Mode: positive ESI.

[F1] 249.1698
DOMINANT (>33%) | 69.0703 [C5H9+]; 121.1012 [C9H13+]; 139.1118 [C9H15O+]; 231.1594 [C12H23O4+]
INTERMEDIATE (8-33%) | 55.0548 [C4H7+]; 79.0545 [C6H7+]; 81.0701 [C6H9+]; 93.0700 [C7H9+]; 95.0856 [C7H11+]; 97.0649 [C6H9O+]; 97.1013 [C7H13+]; 111.1169 [C8H15+]; 157.1225 [C9H17O2+]
MINOR (<8%) | 57.0340 [C3H5O+]; 67.0547 [C5H7+]; 71.0495; 73.0651; 83.0493 [C5H7O+]
Call: C12H25O5+; most likely C12H24O5 as [M+H]+. No structure assigned. Estimated probability 0.99. Eluted at 396 s.

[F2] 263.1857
DOMINANT (>33%) | 81.0701 [C6H9+]; 177.1275 [C12H17O+]; 195.1381 [C12H19O2+]; 227.1644 [C13H23O3+]
INTERMEDIATE (8-33%) | 67.0546 [C5H7+]; 71.0495 [C4H7O+]; 79.0546 [C6H7+]; 83.0493 [C5H7O+]; 85.0650 [C5H9O+]; 93.0700 [C7H9+]; 95.0856 [C7H11+]; 97.0649 [C6H9O+]; 107.0856 [C8H11+]; 121.1013 [C9H13+]; 133.1012 [C10H13+]; 135.1169 [C10H15+]; 147.1169 [C11H15+]; 149.1326 [C11H17+]; 159.1170 [C12H15+]; 167.1433 [C11H19O+]; 213.1487 [C12H21O3+]
MINOR (<8%) | 131.0855 [C10H11+]
Call: C13H27O5+; most likely C13H26O5 as [M+H]+. No structure assigned. Estimated probability 0.99. Eluted at 400 s.

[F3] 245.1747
DOMINANT (>33%) | 71.0495 [C4H7O+]; 81.0701 [C6H9+]; 93.0700 [C7H9+]; 95.0856 [C7H11+]; 97.0649 [C6H9O+]; 135.1169 [C10H15+]; 149.1326 [C11H17+]; 159.1169 [C12H15+]; 177.1276 [C12H17O+]; 195.1381 [C12H19O2+]; 197.1286; 227.1644 [C13H23O3+]
INTERMEDIATE (8-33%) | 55.0548 [C4H7+]; 67.0546 [C5H7+]; 79.0545 [C6H7+]; 85.0650 [C5H9O+]; 97.1014 [C7H13+]; 107.0857 [C8H11+]; 125.0963 [C8H13O+]; 133.1013 [C10H13+]; 147.1166 [C11H15+]; 213.1484 [C12H21O3+]
Call: C13H25O4+ fits the precursor and fragments; [M+H]+ of C13H24O4. Structure not assigned. Eluted at 402 s.

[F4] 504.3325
DOMINANT (>33%) | 143.0704 [C7H11O3+]; 161.0812 [C7H13O4+]; 161.1326 [C12H17+]; 273.2216 [C19H29O+]; 444.3110 [C27H42NO4+]
INTERMEDIATE (8-33%) | 69.0702 [C5H9+]; 70.0655 [C4H8N+]; 100.0393 [C4H6NO2+]; 109.0285 [C6H5O2+]; 114.0550 [C5H8NO2+]; 125.0598 [C7H9O2+]; 127.0394 [C6H7O3+]; 147.1171 [C11H15+]; 179.0706 [C10H11O3+]; 192.1021 [C11H14NO2+]; 255.2111 [C19H27+]; 269.1031 [C13H17O6+]; 504.3351 [C29H46NO6+ (precursor)]
MINOR (<8%) | 86.0966 [C5H12N+]; 91.8888; 210.1133 [C11H16NO3+]; 415.2845 [C26H39O4+]
Call: Level 4: C29H46NO6+. Eluted at 405 s.

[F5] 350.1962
DOMINANT (>33%) | 286.1804 [C18H24NO2+]; 304.1910 [C18H26NO3+]; 350.1963 [C19H28NO5+ (precursor)]
MINOR (<8%) | 120.0809 [C8H10N+]; 130.0652; 156.0811; 268.1700 [C18H22NO+]
Call: C19H28NO5+; most likely C19H27NO5 as [M+H]+. No structure assigned. Estimated probability 0.92. Eluted at 406 s.

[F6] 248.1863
DOMINANT (>33%) | 67.0547 [C5H7+]; 81.0701 [C6H9+]; 93.0700 [C7H9+]; 135.1170 [C10H15+]; 149.1327 [C11H17+]; 159.1171 [C12H15+]; 195.1382 [C12H19O2+]
INTERMEDIATE (8-33%) | 69.0703 [C5H9+]; 79.0546 [C6H7+]; 83.0858 [C6H11+]; 95.0857 [C7H11+]; 97.0648 [C6H9O+]; 107.0857 [C8H11+]; 117.0701 [C9H9+]; 121.1012 [C9H13+]; 131.0859 [C10H11+]; 133.1013 [C10H13+]; 177.1277 [C12H17O+]; 213.1487 [C12H21O3+]
MINOR (<8%) | 85.0648 [C5H9O+]; 91.0545 [C7H7+]; 111.0806 [C7H11O+]
Call: C12H26NO4+; most likely C12H22O4 as [M+NH4]+. No structure assigned. Estimated probability 0.98. Eluted at 408 s.

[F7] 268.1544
DOMINANT (>33%) | 96.0445 [C5H6NO+]; 250.1440 [C14H20NO3+]
INTERMEDIATE (8-33%) | 84.0446 [C4H6NO+]; 121.1012 [C9H13+]; 124.0392 [C6H6NO2+]; 149.0963 [C10H13O+]; 204.1384 [C13H18NO+]; 222.1493 [C13H20NO2+]; 227.1756
MINOR (<8%) | 68.0500; 79.0545; 86.0966 [C5H12N+]; 93.0699 [C7H9+]; 131.0856; 139.1116 [C9H15O+]; 149.0349; 152.0708 [C8H10NO2+]; 167.1067 [C10H15O2+]; 194.1538 [C12H20NO+]; 205.0975; 222.1244; 232.1324
Call: Composition C14H22NO4+; not identified further. Estimated probability 0.97. Eluted at 410 s.

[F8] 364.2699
DOMINANT (>33%) | 93.0700 [C7H9+]; 121.1013 [C9H13+]; 139.1118 [C9H15O+]; 155.1068 [C9H15O2+]; 157.1227 [C9H17O2+]; 173.1174 [C9H17O3+]; 275.2012 [C18H27O2+]; 293.2112 [C18H29O3+]
INTERMEDIATE (8-33%) | 67.0546 [C5H7+]; 69.0702 [C5H9+]; 71.0496 [C4H7O+]; 79.0545 [C6H7+]; 81.0701 [C6H9+]; 85.0650 [C5H9O+]; 95.0856 [C7H11+]; 97.0650 [C6H9O+]; 97.1013 [C7H13+]; 107.0857 [C8H11+]; 109.1014 [C8H13+]; 115.0754 [C6H11O2+]; 125.0960 [C8H13O+]; 189.1123 [C9H17O4+]
Call: C18H38NO6+; most likely C18H34O6 as [M+NH4]+. No structure assigned. Estimated probability 0.99. Eluted at 411 s.

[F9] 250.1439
DOMINANT (>33%) | 96.0445 [C5H6NO+]; 250.1440 [C14H20NO3+ (precursor)]
INTERMEDIATE (8-33%) | 84.0446 [C4H6NO+]; 93.0701 [C7H9+]; 121.1014 [C9H13+]; 124.0394 [C6H6NO2+]; 149.0962 [C10H13O+]; 167.1070 [C10H15O2+]; 194.1536 [C12H20NO+]; 204.1394 [C13H18NO+]; 222.1495 [C13H20NO2+]; 232.1347
MINOR (<8%) | 68.0498 [C4H6N+]; 69.0704 [C5H9+]; 79.0544 [C6H7+]; 81.0700 [C6H9+]; 91.8882; 93.9748; 131.0854 [C10H11+]; 132.9168; 139.1117 [C9H15O+]; 152.0711 [C8H10NO2+]
Call: Composition C14H20NO3+; not identified further. Estimated probability 1.00. Co-elutes with F7, which gives this ion as a fragment: possibly formed in the source. Eluted at 412 s.

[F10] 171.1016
DOMINANT (>33%) | 55.0548 [C4H7+]; 83.0857 [C6H11+]; 97.1013 [C7H13+]
INTERMEDIATE (8-33%) | 67.0546 [C5H7+]; 69.0339 [C4H5O+]; 69.0703 [C5H9+]; 79.0545 [C6H7+]; 81.0701 [C6H9+]; 107.0856 [C8H11+]; 125.0962 [C8H13O+]
MINOR (<8%) | 55.0184 [C3H3O+]; 59.0497; 83.0494 [C5H7O+]; 93.0700 [C7H9+]; 101.0962; 111.0805; 135.0805
Call: Composition C9H15O3+; not identified further. Class: Lactones. Estimated probability 1.00. Eluted at 415 s.

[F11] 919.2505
DOMINANT (>33%) | 177.0548 [C10H9O3+]; 303.0502 [C15H11O7+]
INTERMEDIATE (8-33%) | 97.0285 [C5H5O2+]; 145.0285 [C9H5O2+]; 167.0340 [C8H7O4+]; 245.0814 [C14H13O4+]; 291.0865 [C15H15O6+]
MINOR (<8%) | 71.0495 [C4H7O+]; 85.0286 [C4H5O2+]; 93.0334; 149.0236 [C8H5O3+]; 189.0910; 199.0756; 217.0865; 227.0700; 273.0761; 309.0956
Call: Composition C42H47O23+; not identified further. Class: Flavonoids. Estimated probability 1.00. Eluted at 419 s.

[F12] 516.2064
DOMINANT (>33%) | 83.0857 [C6H11+]; 109.0286 [C6H5O2+]; 137.0597 [C8H9O2+]; 157.0860 [C8H13O3+]; 163.0391 [C9H7O3+]; 175.0966 [C8H15O4+]; 283.1178 [C14H19O6+]
INTERMEDIATE (8-33%) | 81.0337 [C5H5O+]; 97.0285 [C5H5O2+]; 109.0649 [C7H9O+]; 111.0805 [C7H11O+]; 127.0388 [C6H7O3+]; 129.0907 [C7H13O2+]; 139.0753 [C8H11O2+]; 155.0705 [C8H11O3+]; 173.0810 [C8H13O4+]; 265.1062; 281.1024 [C14H17O6+]; 301.1304 [C17H19NO4+•]
MINOR (<8%) | 55.0548 [C4H7+]; 70.0655; 86.0966
Call: C23H34NO12+; most likely C23H30O12 as [M+NH4]+. No structure assigned. Estimated probability 0.97. Eluted at 424 s.

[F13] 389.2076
DOMINANT (>33%) | 132.0809 [C9H10N+]; 146.0601 [C9H8NO+]; 188.0707 [C11H10NO2+]
INTERMEDIATE (8-33%) | 343.2022 [C20H27N2O3+]; 389.2078 [C21H29N2O5+ (precursor)]
MINOR (<8%) | 70.0656; 86.0967 [C5H12N+]; 91.8892; 102.0918; 123.1167; 130.0651 [C9H8N+]; 144.0804 [C10H10N+]; 184.1331; 194.1174; 202.1443; 204.0649; 212.1288 [C11H18NO3+]; 258.0842; 325.1916; 371.1952
Call: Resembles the [M+H]+ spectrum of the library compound (CCC(C)C(NC(Cc1c[nH]c2ccccc12)C(=O)O)C(=O)O, m/z 319.1652); the precursor differs by +C4H6O. Formula C21H28N2O5, [M+H]+. The scaffold is a hypothesis. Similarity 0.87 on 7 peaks. Eluted at 428 s.

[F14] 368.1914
DOMINANT (>33%) | 85.0286 [C4H5O2+]; 97.0285 [C5H5O2+]; 105.0183 [C3H5O4+]; 127.0391 [C6H7O3+]
INTERMEDIATE (8-33%) | 69.0338 [C4H5O+]; 81.0337 [C5H5O+]; 87.0078 [C3H3O3+]; 99.0442 [C5H7O2+]; 109.0285 [C6H5O2+]; 145.0496 [C6H9O4+]; 159.0289 [C6H7O5+]; 231.0501
MINOR (<8%) | 57.0340; 70.0653; 71.0495; 73.0288; 108.0445; 129.0185; 189.0388; 193.0974; 213.0401; 249.0609
Call: C15H30NO9+; most likely C15H26O9 as [M+NH4]+. No structure assigned. Estimated probability 1.00. Eluted at 429 s.
Candidates for C15H26O9 [M+NH4]+, with the chance of each: CCCCCCOC1OC(COC(=O)CC(=O)O)C(O)C(O)C1O (in silico) (18%) | other (82%)

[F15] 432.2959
DOMINANT (>33%) | 128.0707 [C6H10NO2+]; 146.0813 [C6H12NO3+]
INTERMEDIATE (8-33%) | 60.0449 [C2H6NO+]; 87.0442 [C4H7O2+]; 318.1915 [C15H28NO6+]; 432.2960 [C22H42NO7+ (precursor)]
MINOR (<8%) | 98.0602; 100.0759; 116.0708; 119.0855; 173.1177
Call: Best ion formula, uncertain: C22H42NO7+. Estimated probability 0.76. Eluted at 429 s.

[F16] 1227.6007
DOMINANT (>33%) | 85.0286 [C4H5O2+]; 97.0285 [C5H5O2+]; 127.0391 [C6H7O3+]; 145.0495 [C6H9O4+]; 273.2215 [C19H29O+]
INTERMEDIATE (8-33%) | 61.0290 [C2H5O2+]; 69.0338 [C4H5O+]; 69.0703 [C5H9+]; 91.0391 [C3H7O3+]; 109.0286 [C6H5O2+]; 109.0649 [C7H9O+]; 161.1325 [C12H17+]; 163.0602 [C6H11O5+]; 255.2107 [C19H27+]
MINOR (<8%) | 73.0287 [C3H5O2+]; 81.0337 [C5H5O+]; 99.0441 [C5H7O2+]; 115.0753 [C6H11O2+]; 147.1174 [C11H15+]; 159.1171; 167.1069 [C10H15O2+]; 417.3371 [C27H45O3+]
Call: Composition C57H95O28+; not identified further. Class: Steroids and steroid derivatives. Estimated probability 0.97. Eluted at 429 s.

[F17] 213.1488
DOMINANT (>33%) | 97.0649 [C6H9O+]; 195.1382 [C12H19O2+]; 213.1487 [C12H21O3+ (precursor)]
INTERMEDIATE (8-33%) | 55.0548 [C4H7+]; 67.0547 [C5H7+]; 71.0495 [C4H7O+]; 81.0701 [C6H9+]; 83.0857 [C6H11+]; 87.0442 [C4H7O2+]; 93.0700 [C7H9+]; 97.1013 [C7H13+]; 107.0856 [C8H11+]; 109.1013 [C8H13+]; 125.0962 [C8H13O+]
MINOR (<8%) | 79.0545 [C6H7+]; 85.0650 [C5H9O+]; 95.0856 [C7H11+]; 135.1169 [C10H15+]; 149.1327; 159.1171; 177.1275 [C12H17O+]; 189.1122
Call: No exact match. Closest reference: 12-Hydroxy lauric acid, O=C(O)CCCCCCCCCCCO ([M+H-H2O]+ 199.1693), shifted by +13.9793 (+O -H2). Ion formula C12H21O3+. The formula is firmer than the structure. Eluted at 432 s.

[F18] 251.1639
DOMINANT (>33%) | 81.0337 [C5H5O+]; 251.1625 [C15H23O3+ (precursor)]
INTERMEDIATE (8-33%) | 67.0545 [C5H7+]; 81.0701 [C6H9+]; 91.0544 [C7H7+]; 95.0492 [C6H7O+]; 95.0855 [C7H11+]; 105.0700 [C8H9+]; 107.0857 [C8H11+]; 109.0649 [C7H9O+]; 119.0858 [C9H11+]; 121.0647 [C8H9O+]; 121.1013 [C9H13+]; 123.1169 [C9H15+]; 131.0855 [C10H11+]; 145.1013 [C11H13+]; 147.1167 [C11H15+]; 187.1485 [C14H19+]; 215.1432; 233.1537
MINOR (<8%) | 69.0703 [C5H9+]; 93.0699 [C7H9+]
Call: Level 3: C15H22O3 | [M+H]+ | O=C(O)C(=C)C1CCC2(C)CCCC(=C)C2C1O or isomer. Eluted at 435 s.

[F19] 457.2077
DOMINANT (>33%) | 133.1012 [C10H13+]; 137.0962 [C9H13O+]; 151.1118 [C10H15O+]; 191.1431 [C13H19O+]; 209.1537 [C13H21O2+]
INTERMEDIATE (8-33%) | 85.0285 [C4H5O2+]; 97.0286 [C5H5O2+]; 107.0856 [C8H11+]; 109.0647 [C7H9O+]; 109.1013 [C8H13+]; 121.1012 [C9H13+]; 135.0804 [C9H11O+]; 149.1326 [C11H17+]; 163.1483 [C12H19+]; 173.1327 [C13H17+]
MINOR (<8%) | 69.0339 [C4H5O+]; 73.0287 [C3H5O2+]; 95.0856 [C7H11+]; 127.0391 [C6H7O3+]; 145.0497 [C6H9O4+]; 147.1168 [C11H15+]; 149.0964 [C10H13O+]
Call: Composition C22H33O10+; not identified further. Estimated probability 1.00. Eluted at 437 s.

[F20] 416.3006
DOMINANT (>33%) | 86.0602 [C4H8NO+]; 104.0707 [C4H10NO2+]
INTERMEDIATE (8-33%) | 87.0442 [C4H7O2+]
MINOR (<8%) | 69.0339 [C4H5O+]; 81.0700 [C6H9+]; 93.0700 [C7H9+]; 95.0856 [C7H11+]; 107.0857 [C8H11+]; 119.0857; 226.1811; 277.2164; 295.2274 [C18H31O3+]; 380.2796 [C22H38NO4+]; 398.2914 [C22H40NO5+]
Call: Level 3: related to the [M+H]+ ion of 3-hydroxyhexadecanoyl GABA, CCCCCCCCCCCCCC(O)CC(=O)NCCCC(=O)O, with +C2H2O2 (+58.0055 Da). So [M+H]+ of C22H41NO6. The link is tentative. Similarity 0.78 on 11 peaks. Eluted at 438 s.

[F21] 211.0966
DOMINANT (>33%) | 105.0336 [C7H5O+]; 149.0599 [C9H9O2+]
INTERMEDIATE (8-33%) | 107.0856 [C8H11+]
MINOR (<8%) | 70.0655; 71.0495; 81.0337; 81.0701; 86.0966; 93.0699; 95.0493; 95.0855; 97.0649; 105.0700 [C8H9+]; 119.0856; 125.0965; 133.1010; 135.1169; 147.1170; 151.1121; 175.1482; 193.1222; 193.1588
Call: C11H15O4+; most likely C11H14O4 as [M+H]+. No structure assigned. Class: Benzene and substituted derivatives. Estimated probability 0.98. Eluted at 438 s.
Candidates for C11H14O4 [M+H]+, with the chance of each: 2-(2-Hydroxyethoxy)ethyl benzoate, O=C(OCCOCCO)c1ccccc1 (37%) | other (63%)

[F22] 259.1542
DOMINANT (>33%) | 121.0649 [C8H9O+]; 159.1169 [C12H15+]; 187.1119 [C13H15O+]; 205.1224 [C13H17O2+]; 241.1436 [C13H21O4+]
INTERMEDIATE (8-33%) | 67.0546 [C5H7+]; 79.0544 [C6H7+]; 81.0701 [C6H9+]; 91.0542 [C7H7+]; 93.0702 [C7H9+]; 95.0856 [C7H11+]; 97.0649 [C6H9O+]; 107.0491 [C7H7O+]; 111.0441 [C6H7O2+]; 121.1012 [C9H13+]; 139.1118 [C9H15O+]; 145.1013 [C11H13+]; 169.1013 [C13H13+]; 177.1275 [C12H17O+]; 203.1280 [C10H19O4+]; 223.1328 [C13H19O3+]; 259.1543 [C13H23O5+ (precursor)]
Call: C13H23O5+; most likely C13H22O5 as [M+H]+. No structure assigned. Estimated probability 0.98. Eluted at 440 s.
Candidates for C13H22O5 [M+H]+, with the chance of each: O=C(O)CCCCCCCCC(=O)CCC(=O)O (in silico) (12%) | 7-oxotridecanedioic acid, O=C(O)CCCCCC(=O)CCCCCC(=O)O (4%) | other (84%)

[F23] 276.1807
DOMINANT (>33%) | 205.1225 [C13H17O2+]; 241.1436 [C13H21O4+]
INTERMEDIATE (8-33%) | 121.0649 [C8H9O+]; 159.1172 [C12H15+]; 169.1012; 177.1275 [C12H17O+]; 187.1120 [C13H15O+]; 223.1335 [C13H19O3+]
MINOR (<8%) | 67.0547; 81.0702; 93.0700; 107.0492 [C7H7O+]; 111.0807; 131.0854; 145.1015 [C11H13+]; 149.1326; 163.1121; 195.1380 [C12H19O2+]; 259.1543 [C13H23O5+]
Call: C13H26NO5+; most likely C13H22O5 as [M+NH4]+. No structure assigned. Estimated probability 0.96. Eluted at 441 s.
Candidates for C13H22O5 [M+NH4]+, with the chance of each: O=C(O)CCCCCCCCC(=O)CCC(=O)O (in silico) (8%) | 6-oxotridecanedioic acid, O=C(O)CCCCCCC(=O)CCCCC(=O)O (8%) | 2-oxotridecanedioic acid, O=C(O)CCCCCCCCCCC(=O)C(=O)O (5%) | other (79%)

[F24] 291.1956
DOMINANT (>33%) | 135.0805 [C9H11O+]; 273.1851 [C18H25O2+]; 291.1956 [C18H27O3+ (precursor)]
INTERMEDIATE (8-33%) | 57.0340 [C3H5O+]; 67.0548 [C5H7+]; 79.0545 [C6H7+]; 81.0701 [C6H9+]; 93.0700 [C7H9+]; 95.0858 [C7H11+]; 105.0702 [C8H9+]; 107.0859 [C8H11+]; 109.0650 [C7H9O+]; 117.0702 [C9H9+]; 119.0856 [C9H11+]; 121.1012 [C9H13+]; 131.0857 [C10H11+]; 133.1015 [C10H13+]; 145.1013 [C11H13+]; 149.0965 [C10H13O+]; 159.1170 [C12H15+]; 161.0965 [C11H13O+]; 217.1591
Call: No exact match. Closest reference: FA 18:3;O2 ([M+H-H2O]+ 293.2111), shifted by -2.0157 (-H2). That gives C18H27O3+. The link is tentative. Eluted at 442 s.

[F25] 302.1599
DOMINANT (>33%) | 95.0856 [C7H11+]; 148.0605 [C5H10NO4+]; 155.1068 [C9H15O2+]
INTERMEDIATE (8-33%) | 102.0550 [C4H8NO2+]; 109.1013 [C8H13+]; 119.0857 [C9H11+]; 130.0499 [C5H8NO3+]; 137.0963 [C9H13O+]
MINOR (<8%) | 55.0548; 67.0546; 69.0340; 71.0496; 81.0701; 84.0445 [C4H6NO+]; 85.0287 [C4H5O2+]; 91.0543; 93.0698 [C7H9+]; 99.0443; 101.0598; 113.0597; 284.1501 [C14H22NO5+]; 302.1610 [C14H24NO6+ (precursor)]
Call: C14H24NO6+; most likely C14H23NO6 as [M+H]+. No structure assigned. Class: Carboxylic acids and derivatives. Estimated probability 0.92. Eluted at 443 s.

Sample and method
Source given for the study: 818|Bacteroides thetaiotaomicron
Mass spectrometer: Q Exactive
Method: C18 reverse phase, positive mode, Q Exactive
Treatment: Tomato extract
Extract: C18 SPE, methanol-water (1:1)
Time: 72 h
Medium: PSB
Study: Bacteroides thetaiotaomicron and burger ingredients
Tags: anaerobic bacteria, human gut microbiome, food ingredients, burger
